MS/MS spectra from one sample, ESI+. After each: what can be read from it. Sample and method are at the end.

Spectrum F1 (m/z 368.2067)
(107.086,6) (C8H11+)
(109.101,8) (C8H13+)
(119.086,5) (C9H11+)
(155.107,10) (C9H15O2+)
(199.133,100) (C11H19O3+)
(245.154,6) (C16H21O2+)
(255.137,6) (C17H19O2+)
(259.134,6) (C16H19O3+)
(259.169,7) (C17H23O2+)
(269.154,6) (C18H21O2+ loss of CH9NO4)
(273.148,9) (C17H21O3+ loss of C2H9NO3)
(287.164,12) (C18H23O3+ loss of CH7NO3)
(291.159,9) (C17H23O4+ loss of C2H7NO2)
(301.144,7) (C18H21O4+ loss of CH9NO2)
(305.174,17) (C18H25O4+ loss of CH5NO2)
(315.159,11) (C19H23O4+ loss of 2 H2O + NH3)
(315.196,7)
(319.154,16) (C18H23O5+ loss of CH7NO)
(333.170,30) (C19H25O5+ loss of H2O + NH3)
(333.206,8)
(351.143,6)
(351.180,29) (C19H27O6+ loss of NH3)
Best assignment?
Best ion formula, uncertain: C19H30NO6+. (p = 0.72). RT = 457 s

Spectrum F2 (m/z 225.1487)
(81.070,18) (C6H9+)
(83.049,23) (C5H7O+)
(95.086,20) (C7H11+)
(99.044,29) (C5H7O2+)
(105.070,19) (C8H9+)
(107.086,100) (C8H11+)
(109.101,24) (C8H13+)
(119.086,27) (C9H11+)
(121.101,73) (C9H13+)
(123.080,28) (C8H11O+)
(125.096,34) (C8H13O+)
(133.101,22) (C10H13+ loss of C3H8O3)
(147.117,44) (C11H15+ loss of C2H6O3)
(149.096,95) (C10H13O+ loss of C3H8O2)
(151.076,24) (C9H11O2+ loss of C4H10O)
(151.112,18) (C10H15O+ loss of C3H6O2)
(161.133,27) (C12H17+ loss of CH2O2 + H2O)
(165.091,26) (C10H13O2+ loss of C3H8O)
(165.128,34) (C11H17O+ loss of C2H4O2)
(189.127,58) (C13H17O+ loss of 2 H2O)
(207.138,91) (C13H19O2+ loss of H2O)
(225.148,60) (precursor)
Best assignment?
Ion C13H21O3+, likely [M+H]+ of C13H20O3; structure open. (p = 0.89). RT = 455 s

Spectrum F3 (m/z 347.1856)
(95.086,16) (C7H11+)
(107.086,18) (C8H11+)
(121.101,16) (C9H13+)
(133.101,20) (C10H13+)
(135.081,43) (C9H11O+)
(149.096,20) (C10H13O+)
(157.101,15) (C12H13+)
(159.117,17) (C12H15+)
(165.091,15) (C10H13O2+)
(171.117,17) (C13H15+)
(185.133,17) (C14H17+)
(187.148,28) (C14H19+)
(195.102,54) (C11H15O3+)
(227.179,27) (C17H23+)
(269.154,20) (C18H21O2+ loss of C2H6O3)
(283.169,27) (C19H23O2+ loss of CH2O2 + H2O)
(287.165,20) (C18H23O3+ loss of C2H4O2)
(301.180,23) (C19H25O3+ loss of CH2O2)
(311.164,20) (C20H23O3+ loss of 2 H2O)
(315.159,19) (C19H23O4+ loss of CH4O)
(329.175,54) (C20H25O4+ loss of H2O)
(347.185,100) (precursor)
Annotation?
Composition C20H27O5+; not identified further. (p = 1.00). RT = 459 s

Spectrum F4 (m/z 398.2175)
(81.070,30) (C6H9+)
(93.070,32) (C7H9+)
(107.086,43) (C8H11+)
(109.065,39) (C7H9O+)
(121.065,56) (C8H9O+)
(125.096,55) (C8H13O+)
(133.101,25) (C10H13+)
(135.080,27) (C9H11O+)
(143.026,47)
(145.101,25) (C11H13+)
(243.139,25)
(257.154,29) (C17H21O2+)
(285.148,37) (C18H21O3+)
(303.159,46) (C18H23O4+ loss of C2H9NO3)
(317.175,48) (C19H25O4+ loss of CH7NO3)
(321.170,49) (C18H25O5+ loss of C2H7NO2)
(331.154,36) (C19H23O5+ loss of CH9NO2)
(335.185,46) (C19H27O5+ loss of CH5NO2)
(345.169,62) (C20H25O5+ loss of 2 H2O + NH3)
(349.164,54) (C19H25O6+ loss of CH7NO)
(363.180,100) (C20H27O6+ loss of H2O + NH3)
(381.193,71)
Annotation?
Ion C20H32NO7+, likely [M+NH4]+ of C20H28O7; structure open. (p = 0.97). RT = 456 s

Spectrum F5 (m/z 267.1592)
(93.070,15) (C7H9+)
(95.086,10) (C7H11+)
(97.065,30) (C6H9O+)
(99.044,16) (C5H7O2+)
(107.086,11) (C8H11+)
(109.065,11) (C7H9O+)
(119.086,10) (C9H11+)
(123.081,14) (C8H11O+)
(151.076,12) (C9H11O2+)
(151.112,14) (C10H15O+)
(175.112,12) (C12H15O+ loss of C3H8O3)
(189.128,25) (C13H17O+ loss of C2H6O3)
(193.086,10) (C11H13O3+ loss of C4H10O)
(193.123,31) (C12H17O2+ loss of C3H6O2)
(205.123,12) (C13H17O2+ loss of C2H6O2)
(207.138,87) (C13H19O2+ loss of C2H4O2)
(217.123,53) (C14H17O2+ loss of CH6O2)
(223.133,10) (C13H19O3+ loss of C2H4O)
(231.138,19) (C15H19O2+ loss of 2 H2O)
(235.133,86) (C14H19O3+ loss of CH4O)
(249.149,26) (C15H21O3+ loss of H2O)
(267.159,100) (precursor)
Best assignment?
Composition C15H23O4+; not identified further. (p = 1.00). RT = 459 s

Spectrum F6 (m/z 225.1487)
(83.049,23) (C5H7O+)
(93.070,20) (C7H9+)
(105.070,24) (C8H9+)
(107.086,93) (C8H11+)
(109.065,22) (C7H9O+)
(109.101,26) (C8H13+)
(119.086,24) (C9H11+)
(121.101,65) (C9H13+)
(123.081,33) (C8H11O+)
(123.117,19) (C9H15+)
(125.096,29) (C8H13O+)
(133.101,22) (C10H13+ loss of C3H8O3)
(147.117,48) (C11H15+ loss of C2H6O3)
(149.096,91) (C10H13O+ loss of C3H8O2)
(161.133,30) (C12H17+ loss of CH2O2 + H2O)
(165.091,29) (C10H13O2+ loss of C3H8O)
(165.128,34) (C11H17O+ loss of C2H4O2)
(167.107,20) (C10H15O2+ loss of C3H6O)
(179.143,19) (C12H19O+ loss of CH2O2)
(189.127,52) (C13H17O+ loss of 2 H2O)
(207.138,100) (C13H19O2+ loss of H2O)
(225.148,43) (precursor)
Annotation?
Ion C13H21O3+, likely [M+H]+ of C13H20O3; structure open. (p = 0.89). RT = 445 s

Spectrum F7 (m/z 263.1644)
(81.070,3)
(93.070,3) (C7H9+)
(95.049,3)
(105.070,3) (C8H9+)
(107.086,3) (C8H11+)
(119.086,6) (C9H11+)
(133.101,6) (C10H13+)
(135.081,4)
(143.086,3) (C11H11+)
(147.080,11) (C10H11O+)
(157.101,4) (C12H13+)
(159.117,5) (C12H15+)
(161.096,10) (C11H13O+)
(163.075,3)
(185.133,5) (C14H17+ loss of C2H6O3)
(189.091,8) (C12H13O2+ loss of C4H10O)
(203.143,8) (C14H19O+ loss of C2H4O2)
(207.102,8) (C12H15O3+ loss of C4H8)
(227.143,3) (C16H19O+ loss of 2 H2O)
(245.117,3)
(245.154,10) (C16H21O2+ loss of H2O)
(263.164,100) (precursor)
Identity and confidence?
Level 3: related to the [M+H]+ ion of Terrecyclic Acid, C=C1C(=O)CC2C3CCC(C(=O)O)C12CC3(C)C, with +CH2 (+14.0157 Da). 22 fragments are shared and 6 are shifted. Formula C16H22O3, [M+H]+. The scaffold is a hypothesis. RT = 448 s

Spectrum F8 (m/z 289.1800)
(95.049,8) (C6H7O+)
(107.086,9) (C8H11+)
(109.065,23) (C7H9O+)
(135.081,10) (C9H11O+)
(143.086,8) (C11H11+)
(145.101,11) (C11H13+)
(147.081,10) (C10H11O+)
(151.075,33) (C9H11O2+)
(157.101,9) (C12H13+)
(171.117,11) (C13H15+)
(173.096,10) (C12H13O+)
(185.133,19) (C14H17+)
(187.112,12) (C13H15O+)
(189.127,8) (C13H17O+)
(195.117,28) (C15H15+ loss of C3H10O3)
(213.128,100) (C15H17O+ loss of C3H8O2)
(229.122,9) (C15H17O2+ loss of C3H8O)
(229.159,14) (C16H21O+ loss of C2H4O2)
(231.138,82) (C15H19O2+ loss of C3H6O)
(271.134,10)
(271.169,23) (C18H23O2+ loss of H2O)
(289.180,91) (precursor)
What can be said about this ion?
Composition C18H25O3+; not identified further. (p = 0.99). RT = 452 s

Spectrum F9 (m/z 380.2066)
(107.086,15) (C8H11+)
(161.096,13) (C11H13O+)
(171.116,14) (C13H15+)
(187.112,13) (C13H15O+)
(243.138,12) (C16H19O2+)
(257.154,16) (C17H21O2+)
(271.169,21) (C18H23O2+)
(281.153,14) (C19H21O2+ loss of CH9NO4)
(285.148,20) (C18H21O3+ loss of C2H9NO3)
(299.164,45) (C19H23O3+ loss of CH7NO3)
(303.159,17) (C18H23O4+ loss of C2H7NO2)
(317.175,44) (C19H25O4+ loss of CH5NO2)
(327.159,40) (C20H23O4+ loss of 2 H2O + NH3)
(327.196,14)
(331.154,22) (C19H23O5+ loss of CH7NO)
(345.170,100) (C20H25O5+ loss of H2O + NH3)
(345.207,20)
(352.227,22)
(363.143,15)
(363.180,92) (C20H27O6+ loss of NH3)
(363.217,13)
(380.212,18) (precursor)
What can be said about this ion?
Ion C20H30NO6+, likely [M+NH4]+ of C20H26O6; structure open. (p = 0.97). RT = 457 s

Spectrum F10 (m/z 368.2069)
(107.086,11) (C8H11+)
(119.086,11) (C9H11+)
(227.143,13) (C16H19O+)
(231.138,10) (C15H19O2+)
(245.154,23) (C16H21O2+)
(259.169,17) (C17H23O2+)
(263.164,11) (C16H23O3+)
(269.154,13) (C18H21O2+ loss of CH9NO4)
(273.148,17) (C17H21O3+ loss of C2H9NO3)
(287.164,33) (C18H23O3+ loss of CH7NO3)
(291.159,18) (C17H23O4+ loss of C2H7NO2)
(301.143,13) (C18H21O4+ loss of CH9NO2)
(305.175,36) (C18H25O4+ loss of CH5NO2)
(309.170,17) (C17H25O5+ loss of C2H5NO)
(315.159,29) (C19H23O4+ loss of 2 H2O + NH3)
(315.195,15)
(319.154,21) (C18H23O5+ loss of CH7NO)
(333.170,72) (C19H25O5+ loss of H2O + NH3)
(333.206,16)
(351.144,13)
(351.180,100) (C19H27O6+ loss of NH3)
(368.207,19) (precursor)
Best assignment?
Ion C19H30NO6+, likely [M+NH4]+ of C19H26O6; structure open. (p = 0.95). RT = 449 s

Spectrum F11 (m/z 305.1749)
(109.065,18) (C7H9O+)
(133.101,16) (C10H13+)
(135.081,17) (C9H11O+)
(145.101,15) (C11H13+)
(159.117,23) (C12H15+)
(161.096,19) (C11H13O+)
(163.076,26) (C10H11O2+)
(177.128,31) (C12H17O+)
(181.086,34) (C10H13O3+)
(187.112,17) (C13H15O+)
(189.091,18) (C12H13O2+)
(203.107,17) (C13H15O2+)
(205.122,28) (C13H17O2+)
(217.159,17) (C15H21O+ loss of C3H4O3)
(227.143,18) (C16H19O+ loss of C2H6O3)
(241.159,17) (C17H21O+ loss of CH2O2 + H2O)
(245.154,35) (C16H21O2+ loss of C2H4O2)
(247.133,22) (C15H19O3+ loss of C3H6O)
(259.169,31) (C17H23O2+ loss of CH2O2)
(269.153,20) (C18H21O2+ loss of 2 H2O)
(287.164,64) (C18H23O3+ loss of H2O)
(305.175,100) (precursor)
Identity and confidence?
Composition C18H25O4+; not identified further. (p = 1.00). RT = 455 s

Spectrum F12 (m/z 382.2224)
(107.086,21) (C8H11+)
(121.101,22) (C9H13+)
(217.123,23) (C14H17O2+)
(259.169,19) (C17H23O2+)
(269.154,20) (C18H21O2+)
(273.149,18) (C17H21O3+)
(273.185,19) (C18H25O2+)
(283.169,26) (C19H23O2+ loss of CH9NO4)
(287.164,31) (C18H23O3+ loss of C2H9NO3)
(301.144,18) (C18H21O4+ loss of C2H11NO2)
(301.180,45) (C19H25O3+ loss of CH7NO3)
(305.175,28) (C18H25O4+ loss of C2H7NO2)
(315.159,19) (C19H23O4+ loss of CH9NO2)
(319.154,22) (C18H23O5+ loss of C2H9NO)
(319.191,40) (C19H27O4+ loss of CH5NO2)
(329.175,52) (C20H25O4+ loss of 2 H2O + NH3)
(333.133,33)
(333.170,25) (C19H25O5+ loss of CH7NO)
(347.148,36)
(347.186,100) (C20H27O5+ loss of H2O + NH3)
(365.158,35)
(365.197,76) (C20H29O6+ loss of NH3)
Annotation?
Ion C20H32NO6+, likely [M+NH4]+ of C20H28O6; structure open. (p = 0.97). RT = 454 s

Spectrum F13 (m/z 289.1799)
(95.086,18) (C7H11+)
(105.070,17) (C8H9+)
(109.065,14) (C7H9O+)
(119.086,19) (C9H11+)
(133.101,21) (C10H13+)
(135.081,14) (C9H11O+)
(145.101,19) (C11H13+)
(159.117,26) (C12H15+)
(169.101,17) (C13H13+)
(171.117,16) (C13H15+)
(173.096,19) (C12H13O+)
(185.133,17) (C14H17+)
(187.112,38) (C13H15O+)
(201.127,15) (C14H17O+ loss of C4H8O2)
(211.149,19) (C16H19+ loss of C2H6O3)
(213.128,20) (C15H17O+ loss of C3H8O2)
(229.159,37) (C16H21O+ loss of C2H4O2)
(231.138,17) (C15H19O2+ loss of C3H6O)
(243.174,18) (C17H23O+ loss of CH2O2)
(253.159,28) (C18H21O+ loss of 2 H2O)
(271.169,100) (C18H23O2+ loss of H2O)
(289.180,89) (precursor)
Which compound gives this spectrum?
Composition C18H25O3+; not identified further. (p = 1.00). RT = 458 s

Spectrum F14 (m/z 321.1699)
(93.070,32) (C7H9+)
(95.086,27) (C7H11+)
(107.086,40) (C8H11+)
(109.065,31) (C7H9O+)
(119.086,30) (C9H11+)
(121.101,35) (C9H13+)
(133.101,31) (C10H13+)
(145.101,29) (C11H13+)
(151.076,28) (C9H11O2+)
(155.107,38) (C9H15O2+)
(157.101,27) (C12H13+)
(159.117,28) (C12H15+)
(179.107,44) (C11H15O2+)
(215.143,29) (C15H19O+)
(243.138,40) (C16H19O2+ loss of C2H6O3)
(257.154,59) (C17H21O2+ loss of CH2O2 + H2O)
(261.149,44) (C16H21O3+ loss of C2H4O2)
(275.164,36) (C17H23O3+ loss of CH2O2)
(285.149,48) (C18H21O3+ loss of 2 H2O)
(303.159,100) (C18H23O4+ loss of H2O)
(303.195,31)
(321.169,93) (precursor)
Which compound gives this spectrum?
Ion C18H25O5+, likely [M+H]+ of C18H24O5; structure open. (p = 0.88). RT = 450 s

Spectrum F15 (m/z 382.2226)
(97.065,21) (C6H9O+)
(107.086,17) (C8H11+)
(115.076,44) (C6H11O2+)
(119.086,17) (C9H11+)
(133.101,19) (C10H13+)
(171.117,17) (C13H15+)
(283.169,20) (C19H23O2+ loss of CH9NO4)
(287.128,16) (C17H19O4+ loss of C3H13NO2)
(287.164,26) (C18H23O3+ loss of C2H9NO3)
(301.143,18) (C18H21O4+ loss of C2H11NO2)
(301.180,46) (C19H25O3+ loss of CH7NO3)
(305.175,20) (C18H25O4+ loss of C2H7NO2)
(315.159,17) (C19H23O4+ loss of CH9NO2)
(319.154,28) (C18H23O5+ loss of C2H9NO)
(319.191,25) (C19H27O4+ loss of CH5NO2)
(329.175,52) (C20H25O4+ loss of 2 H2O + NH3)
(333.133,19)
(333.170,23) (C19H25O5+ loss of CH7NO)
(347.148,35)
(347.186,100) (C20H27O5+ loss of H2O + NH3)
(365.159,40)
(365.196,58) (C20H29O6+ loss of NH3)
What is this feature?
Ion C20H32NO6+, likely [M+NH4]+ of C20H28O6; structure open. (p = 0.97). RT = 448 s

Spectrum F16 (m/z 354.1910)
(107.086,23) (C8H11+)
(145.101,25) (C11H13+)
(155.107,24) (C9H15O2+)
(159.117,26) (C12H15+)
(187.112,29) (C13H15O+)
(217.123,24) (C14H17O2+)
(231.138,27) (C15H19O2+)
(245.154,36) (C16H21O2+)
(259.133,38) (C16H19O3+ loss of C2H9NO3)
(263.164,36) (C16H23O3+ loss of C2H5NO3)
(273.149,40) (C17H21O3+ loss of CH7NO3)
(273.185,52)
(277.144,36) (C16H21O4+ loss of C2H7NO2)
(291.159,54) (C17H23O4+ loss of CH5NO2)
(301.144,25) (C18H21O4+ loss of 2 H2O + NH3)
(301.180,41)
(305.139,40) (C17H21O5+ loss of CH7NO)
(305.175,49)
(319.154,100) (C18H23O5+ loss of H2O + NH3)
(319.191,65)
(337.164,97) (C18H25O6+ loss of NH3)
(337.202,45)
What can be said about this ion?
Ion C18H28NO6+, likely [M+NH4]+ of C18H24O6; structure open. (p = 0.94). RT = 458 s

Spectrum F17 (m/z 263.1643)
(93.070,17) (C7H9+)
(95.086,12) (C7H11+)
(107.086,26) (C8H11+)
(109.065,13) (C7H9O+)
(119.086,17) (C9H11+)
(133.101,21) (C10H13+)
(137.096,38) (C9H13O+)
(145.101,12) (C11H13+)
(149.096,12)
(157.101,14) (C12H13+)
(161.096,25) (C11H13O+)
(185.133,14) (C14H17+ loss of C2H6O3)
(189.090,15) (C12H13O2+ loss of C4H10O)
(203.107,21) (C13H15O2+ loss of C3H8O)
(203.143,20) (C14H19O+ loss of C2H4O2)
(217.123,15) (C14H17O2+ loss of C2H6O)
(217.158,14) (C15H21O+ loss of CH2O2)
(221.154,22)
(227.143,18) (C16H19O+ loss of 2 H2O)
(245.117,13)
(245.154,100) (C16H21O2+ loss of H2O)
(263.164,98) (precursor)
What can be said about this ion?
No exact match. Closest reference: parthenolide, C=C1C(=O)OC2C1CCC(C)=CCCC1(C)OC21 ([M+H]+ 249.1485), shifted by +14.0157 (+CH2). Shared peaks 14, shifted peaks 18. Formula C16H22O3, [M+H]+. The formula is firmer than the structure. Co-elutes with F16, which gives this ion as a fragment: possibly formed in the source. RT = 458 s

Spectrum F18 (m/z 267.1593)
(93.070,16) (C7H9+)
(95.086,17) (C7H11+)
(97.065,27) (C6H9O+)
(107.086,14) (C8H11+)
(111.081,11) (C7H11O+)
(119.086,14) (C9H11+)
(123.081,15) (C8H11O+)
(133.101,13) (C10H13+)
(147.117,11) (C11H15+)
(151.076,14) (C9H11O2+)
(151.112,15) (C10H15O+)
(161.096,18) (C11H13O+)
(165.091,14) (C10H13O2+)
(175.112,18) (C12H15O+ loss of C3H8O3)
(189.128,27) (C13H17O+ loss of C2H6O3)
(193.122,35) (C12H17O2+ loss of C3H6O2)
(207.103,15)
(207.138,88) (C13H19O2+ loss of C2H4O2)
(217.123,50) (C14H17O2+ loss of CH6O2)
(235.133,92) (C14H19O3+ loss of CH4O)
(249.149,19) (C15H21O3+ loss of H2O)
(267.159,100) (precursor)
Which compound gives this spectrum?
Composition C15H23O4+; not identified further. (p = 1.00). RT = 453 s

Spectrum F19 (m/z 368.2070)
(101.060,19) (C5H9O2+)
(231.138,18) (C15H19O2+)
(245.154,20) (C16H21O2+)
(255.138,17) (C17H19O2+)
(259.169,23) (C17H23O2+)
(269.153,17) (C18H21O2+ loss of CH9NO4)
(273.149,32) (C17H21O3+ loss of C2H9NO3)
(287.164,49) (C18H23O3+ loss of CH7NO3)
(291.122,20) (C16H19O5+ loss of C3H11NO)
(291.159,20) (C17H23O4+ loss of C2H7NO2)
(301.144,20) (C18H21O4+ loss of CH9NO2)
(305.138,23) (C17H21O5+ loss of C2H9NO)
(305.175,47) (C18H25O4+ loss of CH5NO2)
(308.150,24) (C16H22NO5+ loss of C3H8O)
(315.159,43) (C19H23O4+ loss of 2 H2O + NH3)
(315.196,24)
(319.154,29) (C18H23O5+ loss of CH7NO)
(333.169,100) (C19H25O5+ loss of H2O + NH3)
(333.206,25)
(336.145,54)
(351.143,21)
(351.180,79) (C19H27O6+ loss of NH3)
Annotation?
Composition C19H30NO6+; not identified further. (p = 0.99). RT = 443 s

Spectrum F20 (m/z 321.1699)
(95.086,23) (C7H11+)
(105.070,24) (C8H9+)
(107.086,24) (C8H11+)
(109.065,28) (C7H9O+)
(109.101,22) (C8H13+)
(119.086,24) (C9H11+)
(121.101,23) (C9H13+)
(133.101,23) (C10H13+)
(145.101,22) (C11H13+)
(157.101,23) (C12H13+)
(159.117,24) (C12H15+)
(173.096,22) (C12H13O+)
(187.112,26) (C13H15O+)
(215.143,26) (C15H19O+)
(243.138,36) (C16H19O2+ loss of C2H6O3)
(257.154,41) (C17H21O2+ loss of CH2O2 + H2O)
(261.149,41) (C16H21O3+ loss of C2H4O2)
(275.164,37) (C17H23O3+ loss of CH2O2)
(285.149,31) (C18H21O3+ loss of 2 H2O)
(303.159,80) (C18H23O4+ loss of H2O)
(303.196,24)
(321.169,100) (precursor)
Best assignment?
Composition C18H25O5+; not identified further. (p = 1.00). RT = 457 s

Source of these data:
Source given for the study: Ocean Environmental Samples
MS platform: Q Exactive
Method: Q Exactive
Study: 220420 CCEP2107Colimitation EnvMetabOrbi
